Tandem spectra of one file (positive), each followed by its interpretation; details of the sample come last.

add_spectrum(id="F1", precursorMz=242.2843, chargeState="1+", peaks=[(53.0025,1),(55.0544,1),(57.0701,44,"C4H9+"),(71.0855,28,"C5H11+"),(85.1011,16,"C6H13+"),(131.9740,1),(177.9797,2),(200.2008,2),(201.2042,6),(242.2839,100,"precursor")])
Result: Ion formula C16H36N+; adduct and structure open. Class: Organonitrogen compounds. Retention 433 s.

add_spectrum(id="F2", precursorMz=214.1341, chargeState="1+", peaks=[(57.0700,3,"C4H9+"),(59.0407,2),(90.9031,4),(95.0855,7,"C7H11+"),(96.0632,2),(140.0395,2),(149.9402,11),(158.0714,7,"C9H8N3+ loss of C4H8"),(171.0791,3),(172.0869,62,"C10H10N3+ loss of C3H6"),(173.0912,4),(175.8580,2),(187.9516,2),(214.1338,100,"precursor")])
Result: Ion formula C13H16N3+; adduct and structure open. Retention 408 s.

add_spectrum(id="F3", precursorMz=413.3373, chargeState="1+", peaks=[(67.0543,2,"C5H7+"),(70.0651,94,"C4H8N+"),(71.0491,3,"C4H7O+"),(81.0698,4,"C6H9+"),(83.0853,2,"C6H11+"),(95.0853,3,"C7H11+"),(97.0762,4,"C5H9N2+"),(109.1008,2,"C8H13+"),(115.0866,100,"C5H11N2O+"),(116.0706,17,"C5H10NO2+"),(119.0857,2,"C9H11+"),(133.0971,5,"C5H13N2O2+"),(141.0660,2),(377.3146,4),(395.3262,20,"C23H43N2O3+ loss of H2O"),(413.3367,87,"precursor")])
Result: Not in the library, but it fragments like FA 16:1 amide of ornithine offset by +44.0262 = +C2H4O. 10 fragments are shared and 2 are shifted. So [M+H]+ of C23H44N2O4. Retention 406 s.

add_spectrum(id="F4", precursorMz=640.3902, chargeState="1+", peaks=[(55.0545,10,"C4H7+"),(71.0491,39,"C4H7O+"),(83.0490,14,"C5H7O+"),(83.0855,11,"C6H11+"),(85.0283,53,"C4H5O2+"),(87.0438,7,"C4H7O2+"),(97.1010,10,"C7H13+"),(108.0970,6),(111.0444,12,"C6H7O2+"),(125.0961,29,"C8H13O+"),(129.0546,20,"C6H9O3+"),(135.1174,7,"C10H15+"),(153.1274,30,"C10H17O+"),(171.1378,13,"C10H19O2+"),(180.8541,8),(293.1227,27,"C12H21O8+"),(331.2476,100,"C18H35O5+")])
Result: Likely formula C30H54O13 ([M+NH4]+, ion C30H58NO13+). Retention 427 s.
Candidates for C30H54O13 [M+NH4]+, with the chance of each: CCCCCCCC(CC(=O)OC(CCCCC)CC(=O)O)OC1OC(C)C(O)C(O)C1OC1OC(C)C(O)C(O)C1O (0.10); CCCCCCCC(CC(=O)O)OC(=O)CC(CCCCC)OC1OC(C)C(O)C(O)C1OC1OC(C)C(O)C(O)C1O (0.06); not listed (0.84)

add_spectrum(id="F5", precursorMz=314.2115, chargeState="1+", peaks=[(55.0545,7,"C4H7+"),(57.0700,3,"C4H9+"),(69.0699,3,"C5H9+"),(81.0697,2,"C6H9+"),(95.0854,2,"C7H11+"),(159.0678,18,"C10H9NO+•"),(160.0752,3,"C10H10NO+"),(162.0547,5,"C9H8NO2+"),(172.0755,11,"C11H10NO+"),(174.0545,3,"C10H8NO2+"),(175.0618,3,"C10H9NO2+•"),(176.0702,2,"C10H10NO2+"),(184.0757,2,"C12H10NO+"),(198.0912,2,"C13H12NO+"),(279.2314,5),(296.2015,3,"C20H26NO+ loss of H2O"),(296.2948,3),(314.2111,100,"precursor")])
Result: Likely formula C20H27NO2 ([M+H]+, ion C20H28NO2+). Class: Quinolines and derivatives. Retention 424 s.
Candidates for C20H27NO2 [M+H]+, with the chance of each: 1-hydroxy-2-[(Z)-undec-4-enyl]quinolin-4-one, CCCCCCC=CCCCc1cc(=O)c2ccccc2n1O (0.45); not listed (0.55)

add_spectrum(id="F6", precursorMz=316.3213, chargeState="1+", peaks=[(57.0700,8,"C4H9+"),(70.0652,9),(71.0856,5,"C5H11+"),(73.1009,1,"C5H13+"),(75.9605,2),(85.1010,2,"C6H13+"),(88.0757,16),(106.0863,20),(151.9405,2),(206.9394,2),(298.3094,3,"C19H40NO+ loss of H2O"),(316.3208,100,"precursor")])
Result: Ion formula C19H42NO2+; adduct and structure open. Retention 415 s.

add_spectrum(id="F7", precursorMz=288.1958, chargeState="1+", peaks=[(57.0701,2,"C4H9+"),(70.0648,1,"C4H8N+"),(88.0757,3,"C4H10NO+"),(95.9788,1),(99.0960,1),(106.0862,3,"C4H12NO2+"),(117.8687,1),(175.0627,15,"C10H9NO2+•"),(188.0702,2,"C11H10NO2+"),(227.1992,1),(288.1953,100,"precursor")])
Result: Ion formula C18H26NO2+; adduct and structure open. Class: Quinolines and derivatives. Retention 428 s.

add_spectrum(id="F8", precursorMz=258.1491, chargeState="1+", peaks=[(55.0545,2,"C4H7+"),(62.0602,2,"C2H8NO+"),(69.0698,4,"C5H9+"),(95.8813,2),(97.1012,2,"C7H13+"),(112.1070,2),(146.0602,3,"C9H8NO+"),(174.0556,3,"C10H8NO2+ loss of C6H12"),(175.0629,12,"C10H9NO2+•"),(186.0546,17,"C11H8NO2+ loss of C5H12"),(188.0702,4,"C11H10NO2+ loss of C5H10"),(240.2680,5),(258.1485,100,"precursor")])
Result: Likely formula C16H19NO2 ([M+H]+, ion C16H20NO2+). Class: Quinolines and derivatives. Retention 407 s.
Candidates for C16H19NO2 [M+H]+, with the chance of each: CCCCCC=Cc1[nH]c2ccccc2c(=O)c1O (in silico) (0.11); 3-[(E)-hept-2-enyl]-1-hydroxyquinolin-4-one, CCCCC=CCc1cn(O)c2ccccc2c1=O (0.10); not listed (0.79)

add_spectrum(id="F9", precursorMz=327.3369, chargeState="1+", peaks=[(55.0545,2),(57.0701,10,"C4H9+"),(69.0698,2),(71.0855,10,"C5H11+"),(72.0807,64,"C4H10N+"),(81.0700,3,"C6H9+"),(83.0855,3,"C6H11+"),(85.1012,3,"C6H13+"),(89.1072,3,"C4H13N2+"),(95.0853,6,"C7H11+"),(98.9841,4),(109.1011,3,"C8H13+"),(239.2364,4,"C16H31O+ loss of C4H12N2"),(256.2621,3),(263.8896,3),(304.2289,2),(310.3100,55,"C20H40NO+ loss of NH3"),(327.3364,100,"precursor")])
Result: Likely formula C20H42N2O ([M+H]+, ion C20H43N2O+). Retention 428 s.

add_spectrum(id="F10", precursorMz=281.2477, chargeState="1+", peaks=[(55.0545,23,"C4H7+"),(57.0701,59,"C4H9+"),(67.0543,43,"C5H7+"),(69.0700,25,"C5H9+"),(71.0492,30,"C4H7O+"),(71.0856,40,"C5H11+"),(81.0699,88,"C6H9+"),(83.0854,29,"C6H11+"),(85.0649,27,"C5H9O+"),(93.0699,26,"C7H9+"),(95.0856,100,"C7H11+"),(99.0442,43,"C5H7O2+"),(107.0855,23,"C8H11+"),(109.1013,56,"C8H13+"),(239.2194,53),(245.2265,29,"C18H29+ loss of 2 H2O"),(263.2381,31),(281.2488,97,"precursor")])
Result: Ion formula C18H33O2+; adduct and structure open. Retention 414 s.

add_spectrum(id="F11", precursorMz=312.2321, chargeState="1+", peaks=[(55.0545,2,"C4H7+"),(57.0700,1),(69.0700,2,"C5H9+"),(83.0854,1),(151.1116,1),(158.0596,1),(159.0677,25,"C10H9NO+•"),(160.0753,3,"C10H10NO+"),(172.0753,17,"C11H10NO+"),(173.0834,1),(184.0762,1,"C12H10NO+"),(185.0838,1),(186.0915,4,"C12H12NO+"),(198.0910,1),(199.0990,1),(200.1069,2,"C13H14NO+"),(214.1224,1),(312.2317,100,"precursor")])
Result: Likely formula C21H29NO ([M+H]+, ion C21H30NO+). Class: Quinolines and derivatives. Retention 434 s.
Candidates for C21H29NO [M+H]+, with the chance of each: 2-(3'-(2'-hexylcyclopropyl)propyl)-4-hydroxyquinoline, CCCCCCC1CC1CCCc1cc(=O)c2ccccc2[nH]1 (0.08); CCCCCCCCCC=CCc1cc(=O)c2ccccc2[nH]1 (in silico) (0.07); not listed (0.85)

add_spectrum(id="F12", precursorMz=452.2772, chargeState="1+", peaks=[(55.0544,10,"C4H7+"),(57.0337,4,"C3H5O+"),(57.0701,5,"C4H9+"),(62.0602,27,"C2H8NO+"),(67.0542,7,"C5H7+"),(69.0699,14,"C5H9+"),(81.0699,10,"C6H9+"),(83.0854,9,"C6H11+"),(93.0698,5,"C7H9+"),(95.0854,9,"C7H11+"),(97.1010,7,"C7H13+"),(121.1010,6,"C9H13+"),(135.1169,4,"C10H15+"),(280.2624,8,"C18H34NO+"),(311.2577,74,"C19H35O3+"),(391.2243,4,"C19H36O6P+ loss of C2H7NO"),(434.2660,33,"C21H41NO6P+ loss of H2O"),(452.2765,100,"precursor")])
Result: Fragments are those of a lysophosphatidylethanolamine. Mass fits LPE 16:1, C21H42NO7P, as [M+H]+. Retention 431 s.

add_spectrum(id="F13", precursorMz=297.2426, chargeState="1+", peaks=[(55.0545,16,"C4H7+"),(57.0702,16,"C4H9+"),(67.0544,25,"C5H7+"),(69.0700,18,"C5H9+"),(71.0492,13,"C4H7O+"),(81.0699,45,"C6H9+"),(83.0854,18,"C6H11+"),(93.0700,14,"C7H9+"),(95.0490,19,"C6H7O+"),(95.0854,45,"C7H11+"),(107.0855,18,"C8H11+"),(109.1012,21,"C8H13+"),(121.1011,14,"C9H13+"),(123.1170,13,"C9H15+"),(133.0651,37,"C9H9O+"),(261.2213,15,"C18H29O+ loss of 2 H2O"),(279.2315,100,"C18H31O2+ loss of H2O"),(297.2428,39,"precursor")])
Result: Ion formula C18H33O3+; adduct and structure open. Retention 402 s.

add_spectrum(id="F14", precursorMz=354.2848, chargeState="1+", peaks=[(55.9050,3),(57.0701,8,"C4H9+"),(59.0493,33,"C3H7O+"),(81.9861,4),(87.0441,13,"C4H7O2+"),(89.0599,4),(101.0961,5,"C6H13O+"),(103.0752,100,"C5H11O2+"),(116.1095,3),(118.9673,6),(119.0705,4),(175.1326,23,"C9H19O3+"),(243.0686,4),(271.7463,4),(290.1059,10),(296.1100,3),(354.2835,12,"precursor")])
Result: Likely formula C17H36O6 ([M+NH4]+, ion C17H40NO6+). Class: Organooxygen compounds. Retention 429 s.
Candidates for C17H36O6 [M+NH4]+, with the chance of each: CCCCOCCOCCOCOCCOCCOCCCC (0.42); not listed (0.58)

add_spectrum(id="F15", precursorMz=316.2275, chargeState="1+", peaks=[(53.8944,1),(57.0701,4,"C4H9+"),(71.0859,1,"C5H11+"),(88.0757,2,"C4H10NO+"),(130.0654,2,"C9H8N+"),(151.9404,2),(158.0602,4,"C10H8NO+"),(159.0679,13,"C10H9NO+•"),(162.0551,7,"C9H8NO2+"),(172.0753,3,"C11H10NO+"),(176.0707,6,"C10H10NO2+"),(186.0918,3,"C12H12NO+"),(316.2271,100,"precursor")])
Result: Ion formula C20H30NO2+; adduct and structure open. Retention 445 s.
Candidates for C20H29NO2 [M+H]+, with the chance of each: CCCCCCCCCCCc1cc(O)c2ccccc2[n+]1[O-] (in silico) (0.11); not listed (0.89)

add_spectrum(id="F16", precursorMz=402.3579, chargeState="1+", peaks=[(57.0701,16,"C4H9+"),(66.0519,4),(67.0542,5,"C5H7+"),(69.0701,6,"C5H9+"),(71.0857,5,"C5H11+"),(95.0855,8,"C7H11+"),(148.9189,4),(163.1489,4,"C12H19+"),(182.0332,5),(283.2626,100,"C18H35O2+"),(304.1328,5),(377.1158,5),(402.3574,68,"precursor")])
Result: Ion formula C23H48NO4+; adduct and structure open. Retention 444 s.
Candidates for C23H48NO4 [M]+, with the chance of each: 2-hexadecanoyloxyethyl-bis(2-hydroxyethyl)-methylazanium, CCCCCCCCCCCCCCCC(=O)OCC[N+](C)(CCO)CCO (0.37); not listed (0.63)

add_spectrum(id="F17", precursorMz=186.1854, chargeState="1+", peaks=[(57.0702,41,"C4H9+"),(62.9292,7),(71.0854,6,"C5H11+"),(74.0600,7,"C3H8NO+"),(74.0964,30,"C4H12N+"),(88.0758,16,"C4H10NO+ loss of C7H14"),(100.9668,10),(102.0915,6,"C5H12NO+ loss of C6H12"),(115.9541,6),(116.1069,11,"C6H14NO+ loss of C5H10"),(117.9799,10),(118.9836,6),(121.9663,17),(128.1429,6,"C8H18N+ loss of C3H6O"),(130.1592,89,"C8H20N+ loss of C3H4O"),(132.9567,7),(133.9649,8),(186.1858,100,"precursor")])
Result: Likely formula C11H23NO ([M+H]+, ion C11H24NO+). Retention 410 s.

add_spectrum(id="F18", precursorMz=296.2221, chargeState="1+", peaks=[(55.0544,5,"C4H7+"),(57.0700,4),(69.0699,7,"C5H9+"),(71.0489,5,"C4H7O+"),(81.0698,5,"C6H9+"),(83.0855,6,"C6H11+"),(84.0806,3),(86.0964,2),(112.0755,3),(114.0915,10,"C6H12NO+"),(140.1434,3),(154.1228,4,"C9H16NO+"),(166.1588,4,"C11H20N+"),(226.2165,6,"C14H28NO+ loss of C3H2O2"),(236.2002,4,"C15H26NO+ loss of C2H4O2"),(254.2111,100,"C15H28NO2+ loss of C2H2O"),(278.2135,3),(296.2226,7,"precursor")])
Result: Ion formula C17H30NO3+; adduct and structure open. Retention 427 s.

add_spectrum(id="F19", precursorMz=283.2631, chargeState="1+", peaks=[(55.0544,19,"C4H7+"),(57.0702,27,"C4H9+"),(67.0544,18,"C5H7+"),(69.0699,32,"C5H9+"),(71.0855,11,"C5H11+"),(81.0700,38,"C6H9+"),(83.0855,20,"C6H11+"),(93.0698,16,"C7H9+"),(95.0853,43,"C7H11+"),(97.1011,11,"C7H13+"),(109.1012,31,"C8H13+"),(121.1006,12,"C9H13+"),(135.1168,17,"C10H15+"),(208.8840,12),(247.2418,20,"C18H31+ loss of 2 H2O"),(259.8955,19),(265.2527,12,"C18H33O+ loss of H2O"),(283.2621,100,"precursor")])
Result: Likely formula C18H34O2 ([M+H]+, ion C18H35O2+). Retention 426 s.

add_spectrum(id="F20", precursorMz=297.2426, chargeState="1+", peaks=[(55.0546,16,"C4H7+"),(57.0701,22,"C4H9+"),(67.0543,22,"C5H7+"),(69.0700,14,"C5H9+"),(71.0491,14,"C4H7O+"),(71.0855,18,"C5H11+"),(79.0543,17,"C6H7+"),(81.0699,35,"C6H9+"),(93.0699,18,"C7H9+"),(95.0490,52,"C6H7O+"),(95.0855,27,"C7H11+"),(107.0856,15,"C8H11+"),(109.0648,17,"C7H9O+"),(109.1013,15,"C8H13+"),(121.1012,20,"C9H13+"),(221.1894,13,"C15H25O+ loss of C3H8O2"),(279.2315,100,"C18H31O2+ loss of H2O"),(297.2419,19,"precursor")])
Result: Ion formula C18H33O3+; adduct and structure open. Retention 437 s.

add_spectrum(id="F21", precursorMz=291.1954, chargeState="1+", peaks=[(57.0701,3),(233.1532,18,"C15H21O2+ loss of C3H6O"),(249.1845,100,"C16H25O2+ loss of C2H2O"),(291.1950,54,"precursor")])
Result: Ion formula C18H27O3+; adduct and structure open. Retention 434 s.

add_spectrum(id="F22", precursorMz=249.1851, chargeState="1+", peaks=[(57.0701,21,"C4H9+"),(59.0494,3),(67.0543,2),(73.0647,2),(79.0542,4),(81.0698,3),(95.0856,4),(117.0699,4),(118.0779,7),(133.0648,13,"C9H9O+"),(135.0793,2),(137.0599,9,"C8H9O2+"),(142.0439,2),(150.0672,5),(161.0961,100,"C11H13O+ loss of C5H12O"),(176.1198,6),(193.1225,35,"C12H17O2+ loss of C4H8"),(249.1848,85,"precursor")])
Result: Ion formula C16H25O2+; adduct and structure open. Retention 446 s.

add_spectrum(id="F23", precursorMz=360.3109, chargeState="1+", peaks=[(53.9566,2),(57.0700,9,"C4H9+"),(57.0725,2),(69.0695,2),(70.0651,19,"C4H8N+"),(71.0855,6,"C5H11+"),(81.0697,2),(84.0808,4,"C5H10N+"),(85.1011,3),(88.0756,14,"C4H10NO+"),(114.0913,11,"C6H12NO+"),(117.9612,2),(132.1019,72,"C6H14NO2+"),(150.1115,2),(162.0381,2),(255.2314,54,"C16H31O2+"),(360.3098,100,"precursor")])
Result: Ion formula C20H42NO4+; adduct and structure open. Class: Fatty Acyls. Retention 412 s.

add_spectrum(id="F24", precursorMz=186.2218, chargeState="1+", peaks=[(57.0701,7,"C4H9+"),(59.9406,1),(71.0855,3,"C5H11+"),(74.0963,5,"C4H12N+"),(86.0962,1,"C5H12N+"),(115.9537,1),(116.1069,7),(117.9691,1),(117.9796,1),(118.9764,1),(118.9840,1),(121.9658,3),(128.1429,1,"C8H18N+ loss of C4H10"),(130.1590,16,"C8H20N+ loss of C4H8"),(133.9648,1),(143.9802,1),(162.9671,1),(186.2214,100,"precursor")])
Result: Ion formula C12H28N+; adduct and structure open. Class: Organonitrogen compounds. Retention 413 s.

add_spectrum(id="F25", precursorMz=158.1541, chargeState="1+", peaks=[(56.0498,14,"C3H6N+"),(57.0702,22,"C4H9+"),(67.0542,6,"C5H7+ loss of C4H13NO"),(69.0700,8,"C5H9+ loss of C4H11NO"),(70.0652,7,"C4H8N+ loss of C5H12O"),(71.0492,22,"C4H7O+ loss of C5H13N"),(74.9377,6),(81.0699,18,"C6H9+ loss of C3H11NO"),(84.0808,8,"C5H10N+ loss of C4H10O"),(85.0649,11,"C5H9O+ loss of C4H11N"),(86.0964,9,"C5H12N+ loss of C4H8O"),(102.0552,6),(102.0913,26,"C5H12NO+ loss of C4H8"),(112.1120,27,"C7H14N+ loss of C2H6O"),(123.1170,6,"C9H15+ loss of H2O + NH3"),(125.0023,11),(140.1431,24,"C9H18N+ loss of H2O"),(158.1539,100,"precursor")])
Result: Likely formula C9H19NO ([M+H]+, ion C9H20NO+). Retention 432 s.

add_spectrum(id="F26", precursorMz=235.1694, chargeState="1+", peaks=[(57.0701,33,"C4H9+"),(123.0440,2,"C7H7O2+"),(179.1066,22,"C11H15O2+ loss of C4H8"),(235.1690,100,"precursor")])
Result: Ion formula C15H23O2+; adduct and structure open. Retention 444 s.

add_spectrum(id="F27", precursorMz=298.2166, chargeState="1+", peaks=[(55.0545,1),(158.0597,1,"C10H8NO+"),(159.0678,17,"C10H9NO+•"),(160.0757,1,"C10H10NO+"),(172.0755,15,"C11H10NO+"),(173.0835,2,"C11H11NO+•"),(184.0761,1,"C12H10NO+"),(186.0911,2,"C12H12NO+"),(198.0909,1,"C13H12NO+"),(200.1073,1,"C13H14NO+ loss of C7H14"),(220.2060,1),(238.2158,1),(298.2163,100,"precursor")])
Result: [M+H]+ of C20H27NO; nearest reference CCCCCCCCC=CCc1cc(=O)c2ccccc2[nH]1, or a close isomer. Branching and double-bond position are not determined by this spectrum. Retention 416 s.

add_spectrum(id="F28", precursorMz=284.2009, chargeState="1+", peaks=[(69.0700,3,"C5H9+"),(81.0698,2,"C6H9+"),(81.9274,1),(86.0962,3,"C5H12N+"),(89.0597,2),(95.0857,2,"C7H11+"),(132.1022,2),(159.0678,5,"C10H9NO+•"),(168.0795,2),(172.0753,4,"C11H10NO+"),(184.0753,16,"C12H10NO+"),(185.0835,11,"C12H11NO+•"),(186.0910,3,"C12H12NO+ loss of C7H14"),(284.2005,100,"precursor")])
Result: Ion C19H26NO+; neutral C19H25NO, RDBE 8; structure open. Retention 415 s.

add_spectrum(id="F29", precursorMz=414.3580, chargeState="1+", peaks=[(55.0546,6,"C4H7+"),(57.0701,2),(67.0544,3),(69.0700,8,"C5H9+"),(70.0652,22,"C4H8N+"),(81.0699,3,"C6H9+"),(83.0856,6,"C6H11+"),(84.0808,4,"C5H10N+"),(88.0757,14,"C4H10NO+"),(93.0701,2),(95.0856,3,"C7H11+"),(97.1015,2),(114.0914,14,"C6H12NO+"),(132.1020,72,"C6H14NO2+"),(150.1126,4,"C6H16NO3+"),(309.2787,34,"C20H37O2+"),(414.3574,100,"precursor")])
Result: Ion formula C24H48NO4+; adduct and structure open. Class: Fatty Acyls. Retention 445 s.

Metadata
MS platform: Q Exactive
Run type: blank
Title: P aeruginosa specialized metabolome
Keywords: cystic fibrosis, pseudomonas
MassIVE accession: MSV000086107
